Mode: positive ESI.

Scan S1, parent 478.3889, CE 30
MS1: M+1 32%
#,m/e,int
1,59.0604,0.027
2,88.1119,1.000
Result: The ion is C29H52NO4+. (p = 0.97). RT = 1157 s.
Peak assignments: 88.1119 C5H14N+

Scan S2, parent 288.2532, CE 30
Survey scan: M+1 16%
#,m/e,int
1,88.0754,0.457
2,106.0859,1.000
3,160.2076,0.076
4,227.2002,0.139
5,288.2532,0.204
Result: Lauryl diethanolamide, CCCCCCCCCCCC(=O)N(CCO)CCO or a close isomer (C16H33NO3, [M+H]+). Likely class: Fatty Acyls. (p = 0.99). RT = 1157 s.
Peak assignments: 88.0754 C4H10NO+; 106.0859 C4H12NO2+; 227.2002 C14H27O2+; 288.2532 precursor
Possible structures for C16H33NO3 [M+H]+ (probability): Lauryl diethanolamide, CCCCCCCCCCCC(=O)N(CCO)CCO, p=0.16; none of these, p=0.84

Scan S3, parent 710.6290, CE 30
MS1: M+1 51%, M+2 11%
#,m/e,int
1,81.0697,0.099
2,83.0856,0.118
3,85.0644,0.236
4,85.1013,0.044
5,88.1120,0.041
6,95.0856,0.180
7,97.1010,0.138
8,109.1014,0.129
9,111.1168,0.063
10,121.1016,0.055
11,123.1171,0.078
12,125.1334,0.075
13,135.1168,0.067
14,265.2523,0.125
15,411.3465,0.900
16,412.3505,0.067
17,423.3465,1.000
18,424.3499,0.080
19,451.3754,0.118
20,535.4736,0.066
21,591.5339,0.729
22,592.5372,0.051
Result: C43H84NO6+; most likely C43H80O6 as [M+NH4]+. No structure assigned. Likely class: Glycerolipids. (p = 0.99). RT = 1157 s.
Peak assignments: 81.0697 C6H9+; 83.0856 C6H11+; 85.0644 C5H9O+; 85.1013 C6H13+; 95.0856 C7H11+; 97.1010 C7H13+; 109.1014 C8H13+; 111.1168 C8H15+; 121.1016 C9H13+; 123.1171 C9H15+; 135.1168 C10H15+; 265.2523 C18H33O+; 411.3465 C25H47O4+; 423.3465 C26H47O4+; 591.5339 C38H71O4+

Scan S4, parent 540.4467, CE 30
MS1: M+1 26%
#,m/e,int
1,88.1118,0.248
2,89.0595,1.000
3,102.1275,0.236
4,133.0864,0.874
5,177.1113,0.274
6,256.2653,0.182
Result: The ion is C28H62NO8+. Likely class: Organooxygen compounds. (p = 0.99). RT = 1158 s

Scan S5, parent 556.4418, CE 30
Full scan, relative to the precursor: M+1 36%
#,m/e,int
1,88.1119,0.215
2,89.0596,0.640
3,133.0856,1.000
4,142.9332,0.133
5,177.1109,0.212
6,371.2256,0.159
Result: The ion is C28H62NO9+. Likely class: Organooxygen compounds. (p = 1.00). RT = 1158 s.
Peak assignments: 89.0596 C4H9O2+; 133.0856 C6H13O3+; 177.1109 C8H17O4+

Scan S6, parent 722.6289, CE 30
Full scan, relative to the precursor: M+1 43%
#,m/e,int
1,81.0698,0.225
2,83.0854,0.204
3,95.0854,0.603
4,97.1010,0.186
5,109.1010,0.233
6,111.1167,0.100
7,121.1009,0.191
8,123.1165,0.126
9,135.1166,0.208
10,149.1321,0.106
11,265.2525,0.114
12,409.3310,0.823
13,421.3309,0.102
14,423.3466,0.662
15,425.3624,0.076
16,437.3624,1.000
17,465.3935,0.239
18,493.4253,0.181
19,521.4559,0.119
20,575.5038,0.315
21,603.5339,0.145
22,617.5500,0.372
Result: Lipid: TG 41:2 (C44H80O6, [M+NH4]+). Only the total of carbons and double bonds is known. RT = 1159 s.
Peak assignments: 81.0698 C6H9+; 83.0854 C6H11+; 95.0854 C7H11+; 97.1010 C7H13+; 109.1010 C8H13+; 111.1167 C8H15+; 121.1009 C9H13+; 123.1165 C9H15+; 135.1166 C10H15+; 149.1321 C11H17+; 265.2525 C18H33O+; 409.3310 C25H45O4+; 421.3309 C26H45O4+; 423.3466 C26H47O4+; 425.3624 C26H49O4+; 437.3624 C27H49O4+; 465.3935 C29H53O4+; 493.4253 C31H57O4+; 521.4559 C33H61O4+; 575.5038 C37H67O4+; 603.5339 C39H71O4+; 617.5500 C40H73O4+

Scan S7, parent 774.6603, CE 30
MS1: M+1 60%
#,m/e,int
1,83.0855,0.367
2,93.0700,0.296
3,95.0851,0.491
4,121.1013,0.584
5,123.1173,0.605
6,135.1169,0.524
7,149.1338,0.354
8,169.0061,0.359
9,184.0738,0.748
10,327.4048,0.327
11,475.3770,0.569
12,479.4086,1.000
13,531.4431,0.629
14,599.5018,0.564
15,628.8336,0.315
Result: Level 3: TG 45:4 | C48H84O6 | [M+NH4]+. Only the total of carbons and double bonds is known. RT = 1159 s.
Peak assignments: 83.0855 C6H11+; 93.0700 C7H9+; 95.0851 C7H11+; 121.1013 C9H13+; 123.1173 C9H15+; 135.1169 C10H15+; 475.3770 C30H51O4+; 479.4086 C30H55O4+; 599.5018 C39H67O4+

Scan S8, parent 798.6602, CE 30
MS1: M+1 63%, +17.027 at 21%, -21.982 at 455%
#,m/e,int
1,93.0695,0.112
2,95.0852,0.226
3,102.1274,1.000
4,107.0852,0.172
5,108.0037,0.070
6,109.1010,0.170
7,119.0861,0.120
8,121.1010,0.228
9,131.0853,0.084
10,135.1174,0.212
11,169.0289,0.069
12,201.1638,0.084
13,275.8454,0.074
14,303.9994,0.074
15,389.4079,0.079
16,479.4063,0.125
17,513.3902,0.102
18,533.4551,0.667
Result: The ion is C50H88NO6+. Likely class: Glycerolipids. (p = 1.00). RT = 1159 s.
Peak assignments: 93.0695 C7H9+; 95.0852 C7H11+; 107.0852 C8H11+; 109.1010 C8H13+; 119.0861 C9H11+; 121.1010 C9H13+; 131.0853 C10H11+; 135.1174 C10H15+; 201.1638 C15H21+; 533.4551 C34H61O4+

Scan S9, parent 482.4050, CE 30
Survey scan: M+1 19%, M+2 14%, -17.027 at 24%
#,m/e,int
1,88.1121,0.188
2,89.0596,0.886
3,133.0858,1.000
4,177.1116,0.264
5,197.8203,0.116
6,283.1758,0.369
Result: C25H56NO7+; most likely C25H52O7 as [M+NH4]+. No structure assigned. (p = 0.93). RT = 1159 s.
Possible structures for C25H52O7 [M+NH4]+ (probability): CCCCCCCCCCCCCOCCOCCOCCOCCOCCOCCO, p=0.28; CCCCCCCCCCCC(C)OCCOCCOCCOCCOCCOCCO (in silico), p=0.06; none of these, p=0.66

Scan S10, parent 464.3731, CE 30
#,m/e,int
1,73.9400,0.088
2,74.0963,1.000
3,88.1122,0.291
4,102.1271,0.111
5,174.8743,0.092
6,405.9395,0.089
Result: The ion is C28H50NO4+. (p = 0.98). RT = 1159 s.
Peak assignments: 74.0963 C4H12N+; 88.1122 C5H14N+; 102.1271 C6H16N+

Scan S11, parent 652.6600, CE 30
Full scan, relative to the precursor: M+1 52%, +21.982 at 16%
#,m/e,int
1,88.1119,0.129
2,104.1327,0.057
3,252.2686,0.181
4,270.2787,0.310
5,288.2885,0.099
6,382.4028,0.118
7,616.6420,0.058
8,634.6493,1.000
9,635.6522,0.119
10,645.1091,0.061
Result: C42H86NO3+; most likely C42H85NO3 as [M+H]+. No structure assigned. Likely class: Sphingolipids. (p = 1.00). RT = 1159 s.
Peak assignments: 88.1119 C5H14N+; 252.2686 C17H34N+; 270.2787 C17H36NO+; 288.2885 C17H38NO2+; 382.4028 C25H52NO+; 634.6493 C42H84NO2+

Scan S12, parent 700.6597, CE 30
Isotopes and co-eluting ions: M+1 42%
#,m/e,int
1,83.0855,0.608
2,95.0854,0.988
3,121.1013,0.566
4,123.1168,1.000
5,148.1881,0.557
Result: Precursor ion composition C46H86NO3+; no structure assigned. RT = 1159 s.
Peak assignments: 83.0855 C6H11+; 95.0854 C7H11+; 121.1013 C9H13+; 123.1168 C9H15+

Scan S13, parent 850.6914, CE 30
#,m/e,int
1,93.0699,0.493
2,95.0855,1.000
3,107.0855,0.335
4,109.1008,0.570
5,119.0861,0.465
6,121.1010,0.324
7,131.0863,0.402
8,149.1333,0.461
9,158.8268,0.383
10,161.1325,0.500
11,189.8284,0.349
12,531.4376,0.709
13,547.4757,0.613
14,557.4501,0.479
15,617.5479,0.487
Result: C54H92NO6+; most likely C54H88O6 as [M+NH4]+. No structure assigned. Likely class: Glycerolipids. (p = 1.00). RT = 1160 s.
Peak assignments: 93.0699 C7H9+; 95.0855 C7H11+; 107.0855 C8H11+; 109.1008 C8H13+; 119.0861 C9H11+; 121.1010 C9H13+; 161.1325 C12H17+; 617.5479 C40H73O4+

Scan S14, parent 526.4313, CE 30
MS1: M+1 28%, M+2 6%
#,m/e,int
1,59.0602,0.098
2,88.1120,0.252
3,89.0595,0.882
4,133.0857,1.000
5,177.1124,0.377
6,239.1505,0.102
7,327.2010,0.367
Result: The ion is C27H60NO8+. Likely class: Organooxygen compounds. (p = 0.99). RT = 1160 s.
Peak assignments: 239.1505 C13H21NO3+•; 327.2010 C14H31O8+

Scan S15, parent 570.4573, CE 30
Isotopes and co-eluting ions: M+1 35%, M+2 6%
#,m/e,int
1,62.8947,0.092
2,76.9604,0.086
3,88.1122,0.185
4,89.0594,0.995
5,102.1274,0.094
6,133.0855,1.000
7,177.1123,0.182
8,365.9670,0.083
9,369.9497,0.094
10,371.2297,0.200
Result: C29H64NO9+; most likely C29H60O9 as [M+NH4]+. No structure assigned. Likely class: Organooxygen compounds. (p = 0.93). RT = 1161 s.
Peak assignments: 89.0594 C4H9O2+; 133.0855 C6H13O3+; 177.1123 C8H17O4+
Possible structures for C29H60O9 [M+NH4]+ (probability): CCCCCCCCCCCC(C)OCCOCCOCCOCCOCCOCCOCCOCCO, p=0.26; CCCCCCCCCCCCCOCCOCCOCCOCCOCCOCCOCCOCCO, p=0.14; CCCCCCCCCCC(CC)OCCOCCOCCOCCOCCOCCOCCOCCO (in silico), p=0.04; CCCCCCC(CCCCCC)OCCOCCOCCOCCOCCOCCOCCOCCO (in silico), p=0.03; none of these, p=0.53

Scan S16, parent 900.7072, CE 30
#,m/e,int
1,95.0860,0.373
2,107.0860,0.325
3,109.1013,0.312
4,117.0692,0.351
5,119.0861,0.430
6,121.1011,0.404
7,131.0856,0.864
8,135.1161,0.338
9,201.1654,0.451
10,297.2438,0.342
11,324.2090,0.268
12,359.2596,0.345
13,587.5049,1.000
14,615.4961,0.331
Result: The ion is C58H94NO6+. Likely class: Glycerolipids. (p = 1.00). RT = 1161 s.
Peak assignments: 95.0860 C7H11+; 107.0860 C8H11+; 109.1013 C8H13+; 117.0692 C9H9+; 119.0861 C9H11+; 121.1011 C9H13+; 131.0856 C10H11+; 135.1161 C10H15+; 297.2438 C21H31N+•; 359.2596 C26H33N+•; 587.5049 C41H65NO+•; 615.4961 C39H67O5+

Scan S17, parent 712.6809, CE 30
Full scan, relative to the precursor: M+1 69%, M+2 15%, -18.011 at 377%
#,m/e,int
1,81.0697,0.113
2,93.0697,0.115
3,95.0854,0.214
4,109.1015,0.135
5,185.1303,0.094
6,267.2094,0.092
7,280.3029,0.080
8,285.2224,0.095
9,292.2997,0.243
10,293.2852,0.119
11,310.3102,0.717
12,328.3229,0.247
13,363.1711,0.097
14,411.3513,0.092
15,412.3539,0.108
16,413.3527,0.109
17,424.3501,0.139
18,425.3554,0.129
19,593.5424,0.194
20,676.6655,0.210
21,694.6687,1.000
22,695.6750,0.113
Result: C44H90NO5+; most likely C44H89NO5 as [M+H]+. No structure assigned. (p = 0.94). RT = 1161 s.
Peak assignments: 81.0697 C6H9+; 93.0697 C7H9+; 95.0854 C7H11+; 109.1015 C8H13+; 267.2094 C20H27+; 292.2997 C20H38N+; 310.3102 C20H40NO+; 694.6687 C44H88NO4+

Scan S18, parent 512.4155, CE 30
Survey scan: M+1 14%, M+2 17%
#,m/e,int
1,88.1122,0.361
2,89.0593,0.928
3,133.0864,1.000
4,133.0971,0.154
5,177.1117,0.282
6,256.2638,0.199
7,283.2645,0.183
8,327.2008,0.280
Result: The ion is C26H58NO8+. Likely class: Organooxygen compounds. (p = 0.99). RT = 1161 s.
Peak assignments: 89.0593 C4H9O2+; 133.0864 C6H13O3+; 177.1117 C8H17O4+; 256.2638 C16H34NO+; 327.2008 C14H31O8+

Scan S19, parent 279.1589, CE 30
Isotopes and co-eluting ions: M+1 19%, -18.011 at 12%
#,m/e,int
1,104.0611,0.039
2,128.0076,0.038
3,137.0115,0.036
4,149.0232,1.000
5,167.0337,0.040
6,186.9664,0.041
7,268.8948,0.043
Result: C16H23O4+; most likely C16H22O4 as [M+H]+. No structure assigned. (p = 0.95). RT = 1162 s.
Peak assignments: 149.0232 C8H5O3+
Possible structures for C16H22O4 [M+H]+ (probability): Dibutyl phthalate, CCCCOC(=O)c1ccccc1C(=O)OCCCC, p=0.26; Diisobutyl phthalate, CC(C)COC(=O)c1ccccc1C(=O)OCC(C)C, p=0.06; Octyl hydrogen phthalate, CCCCCCCCOC(=O)c1ccccc1C(=O)O, p=0.04; none of these, p=0.64

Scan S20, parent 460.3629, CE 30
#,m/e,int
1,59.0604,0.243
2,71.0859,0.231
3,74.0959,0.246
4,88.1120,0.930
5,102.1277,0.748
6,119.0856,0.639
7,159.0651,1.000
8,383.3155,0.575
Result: The ion is C25H50NO6+. (p = 0.96). RT = 1162 s.
Peak assignments: 71.0859 C5H11+; 119.0856 C9H11+; 159.0651 C7H11O4+; 383.3155 C23H43O4+

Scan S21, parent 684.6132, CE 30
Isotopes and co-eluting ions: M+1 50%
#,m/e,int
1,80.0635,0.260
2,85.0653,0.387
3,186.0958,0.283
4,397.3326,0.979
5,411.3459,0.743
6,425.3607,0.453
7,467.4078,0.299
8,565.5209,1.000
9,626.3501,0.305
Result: The ion is C41H82NO6+. Likely class: Glycerolipids. (p = 0.96). RT = 1162 s.
Peak assignments: 85.0653 C5H9O+; 411.3459 C25H47O4+; 425.3607 C26H49O4+; 467.4078 C29H55O4+; 565.5209 C39H67NO+•

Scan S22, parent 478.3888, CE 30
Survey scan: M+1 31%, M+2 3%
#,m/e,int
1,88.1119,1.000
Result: The ion is C29H52NO4+. (p = 0.97). RT = 1163 s.
Peak assignments: 88.1119 C5H14N+

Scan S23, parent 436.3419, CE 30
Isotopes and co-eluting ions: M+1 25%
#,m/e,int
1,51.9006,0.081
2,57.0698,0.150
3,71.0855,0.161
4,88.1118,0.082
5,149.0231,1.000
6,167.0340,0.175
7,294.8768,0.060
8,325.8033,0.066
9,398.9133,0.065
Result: C26H46NO4+; most likely C26H42O4 as [M+NH4]+. No structure assigned. Likely class: Benzene and substituted derivatives. (p = 0.91). RT = 1163 s.
Peak assignments: 57.0698 C4H9+; 71.0855 C5H11+; 149.0231 C8H5O3+; 167.0340 C8H7O4+
Possible structures for C26H42O4 [M+NH4]+ (probability): Dinonyl phthalate, CCCCCCCCCOC(=O)c1ccccc1C(=O)OCCCCCCCCC, p=0.11; Octyl decyl phthalate, CCCCCCCCCCOC(=O)c1ccccc1C(=O)OCCCCCCCC, p=0.05; 1-O-heptyl 2-O-undecyl benzene-1,2-dicarboxylate, CCCCCCCCCCCOC(=O)c1ccccc1C(=O)OCCCCCCC, p=0.04; bis(2-ethylheptyl) benzene-1,2-dicarboxylate, CCCCCC(CC)COC(=O)c1ccccc1C(=O)OCC(CC)CCCCC, p=0.03; none of these, p=0.77

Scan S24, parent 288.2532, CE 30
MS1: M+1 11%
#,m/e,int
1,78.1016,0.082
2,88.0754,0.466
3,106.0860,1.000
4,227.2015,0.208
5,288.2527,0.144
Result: Lauryl diethanolamide, CCCCCCCCCCCC(=O)N(CCO)CCO or a close isomer (C16H33NO3, [M+H]+). Likely class: Fatty Acyls. (p = 0.99). RT = 1163 s.
Peak assignments: 88.0754 C4H10NO+; 106.0860 C4H12NO2+; 288.2527 precursor
Possible structures for C16H33NO3 [M+H]+ (probability): Lauryl diethanolamide, CCCCCCCCCCCC(=O)N(CCO)CCO, p=0.16; none of these, p=0.84

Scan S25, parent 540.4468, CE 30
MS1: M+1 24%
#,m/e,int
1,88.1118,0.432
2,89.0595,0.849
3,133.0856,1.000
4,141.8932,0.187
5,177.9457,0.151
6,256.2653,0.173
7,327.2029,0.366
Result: The ion is C28H62NO8+. Likely class: Organooxygen compounds. (p = 0.98). RT = 1164 s

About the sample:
MS platform: Thermo Orbitrap ID-X Tribrid
Run type: pooled QC
Method: positive mode lipidomics, C18
Sample: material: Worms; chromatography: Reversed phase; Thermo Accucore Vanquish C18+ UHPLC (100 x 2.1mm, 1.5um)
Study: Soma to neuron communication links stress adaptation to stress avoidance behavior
